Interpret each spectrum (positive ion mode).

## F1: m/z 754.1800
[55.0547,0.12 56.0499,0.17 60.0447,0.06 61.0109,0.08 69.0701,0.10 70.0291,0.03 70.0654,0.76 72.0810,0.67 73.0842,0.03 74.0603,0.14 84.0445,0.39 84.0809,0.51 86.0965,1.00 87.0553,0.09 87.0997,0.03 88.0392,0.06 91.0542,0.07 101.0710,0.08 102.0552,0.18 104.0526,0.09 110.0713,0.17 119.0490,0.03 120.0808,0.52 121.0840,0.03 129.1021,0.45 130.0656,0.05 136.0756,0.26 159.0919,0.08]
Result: C24H40N3O22S+ fits the precursor and fragments; [M+H]+ of C24H39N3O22S. Structure not assigned. Observed at 5.1 min.
Peak formulas, by exact mass: 55.0547 C4H7+; 56.0499 C3H6N+; 60.0447 C2H6NO+; 61.0109 C2H5S+; 69.0701 C5H9+; 70.0654 C4H8N+; 72.0810 C4H10N+; 74.0603 C3H8NO+; 84.0445 C4H6NO+; 84.0809 C5H10N+; 86.0965 C5H12N+; 87.0553 C3H7N2O+; 88.0392 C3H6NO2+; 91.0542 C7H7+; 101.0710 C4H9N2O+; 102.0552 C4H8NO2+; 104.0526 C4H10NS+; 110.0713 C5H8N3+; 120.0808 C8H10N+; 129.1021 C6H13N2O+; 130.0656 C9H8N+; 136.0756 C8H10NO+; 159.0919 C10H11N2+

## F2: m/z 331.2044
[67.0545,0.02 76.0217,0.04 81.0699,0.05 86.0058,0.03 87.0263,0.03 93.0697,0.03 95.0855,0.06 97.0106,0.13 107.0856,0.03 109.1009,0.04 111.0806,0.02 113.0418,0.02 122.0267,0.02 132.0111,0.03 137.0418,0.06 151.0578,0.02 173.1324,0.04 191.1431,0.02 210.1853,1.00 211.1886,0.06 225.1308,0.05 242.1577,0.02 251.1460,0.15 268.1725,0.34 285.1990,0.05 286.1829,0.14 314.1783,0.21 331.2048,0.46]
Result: Composition C16H31N2O3S+; not identified further. Likely class: Carboxylic acids and derivatives. Estimated probability 0.96. Observed at 3.6 min.
Peak formulas, by exact mass: 81.0699 C6H9+; 95.0855 C7H11+; 97.0106 C5H5S+; 137.0418 C8H9S+; 210.1853 C13H24NO+; 225.1308 C13H21OS+; 251.1460 C15H23OS+; 268.1725 C15H26NOS+; 285.1990 C15H29N2OS+; 286.1829 C15H28NO2S+; 314.1783 C16H28NO3S+; 331.2048 C16H31N2O3S+ (precursor)

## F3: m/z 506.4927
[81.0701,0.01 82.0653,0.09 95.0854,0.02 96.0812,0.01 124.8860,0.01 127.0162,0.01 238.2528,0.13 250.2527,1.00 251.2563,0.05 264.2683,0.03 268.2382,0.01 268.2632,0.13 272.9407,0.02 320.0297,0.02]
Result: Composition C33H64NO2+; not identified further. Likely class: Sphingolipids. Estimated probability 1.00. Observed at 9.9 min.
Peak formulas, by exact mass: 82.0653 C5H8N+; 238.2528 C16H32N+; 250.2527 C17H32N+; 268.2632 C17H34NO+

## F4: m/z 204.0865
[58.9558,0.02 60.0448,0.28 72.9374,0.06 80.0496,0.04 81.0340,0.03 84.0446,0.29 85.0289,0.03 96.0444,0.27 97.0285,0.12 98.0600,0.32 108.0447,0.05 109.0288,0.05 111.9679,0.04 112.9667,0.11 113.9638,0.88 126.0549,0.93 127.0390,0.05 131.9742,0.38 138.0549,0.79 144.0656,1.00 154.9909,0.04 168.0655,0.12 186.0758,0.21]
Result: Composition C8H14NO5+; not identified further. Likely class: Organooxygen compounds. Estimated probability 1.00. Observed at 8.2 min.
Peak formulas, by exact mass: 60.0448 C2H6NO+; 80.0496 C5H6N+; 84.0446 C4H6NO+; 96.0444 C5H6NO+; 97.0285 C5H5O2+; 98.0600 C5H8NO+; 108.0447 C6H6NO+; 109.0288 C6H5O2+; 126.0549 C6H8NO2+; 127.0390 C6H7O3+; 138.0549 C7H8NO2+; 144.0656 C6H10NO3+; 168.0655 C8H10NO3+; 186.0758 C8H12NO4+

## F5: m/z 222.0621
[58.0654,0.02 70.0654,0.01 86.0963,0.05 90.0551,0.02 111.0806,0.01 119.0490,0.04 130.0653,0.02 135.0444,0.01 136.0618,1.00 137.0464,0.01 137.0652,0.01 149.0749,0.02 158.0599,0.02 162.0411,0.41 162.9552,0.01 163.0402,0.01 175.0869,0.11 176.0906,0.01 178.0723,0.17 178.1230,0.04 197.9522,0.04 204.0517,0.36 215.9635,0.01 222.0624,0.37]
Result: Ion C8H8N5O3+, likely [M+H]+ of C8H7N5O3; structure open. Likely class: Imidazopyrimidines. Estimated probability 0.99. Observed at 0.5 min.
Peak formulas, by exact mass: 136.0618 C5H6N5+; 162.0411 C6H4N5O+; 178.0723 C7H8N5O+; 204.0517 C8H6N5O2+; 222.0624 C8H8N5O3+ (precursor)
Possible structures for C8H7N5O3 [M+H]+ (probability): O=C(O)CC(=O)Nc1ncnc2nc[nH]c12 (in silico), p=0.21; other, p=0.79

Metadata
Species: Mus musculus
Mass spectrometer: Q Exactive
Study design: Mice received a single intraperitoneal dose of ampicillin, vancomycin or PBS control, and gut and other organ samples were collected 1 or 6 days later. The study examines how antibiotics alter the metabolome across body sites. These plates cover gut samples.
Extract: methanol-water (1:1)
Method: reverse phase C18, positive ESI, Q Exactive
Material: jejunum
Study: ABX 3D Mouse Plates 1-16
Accession: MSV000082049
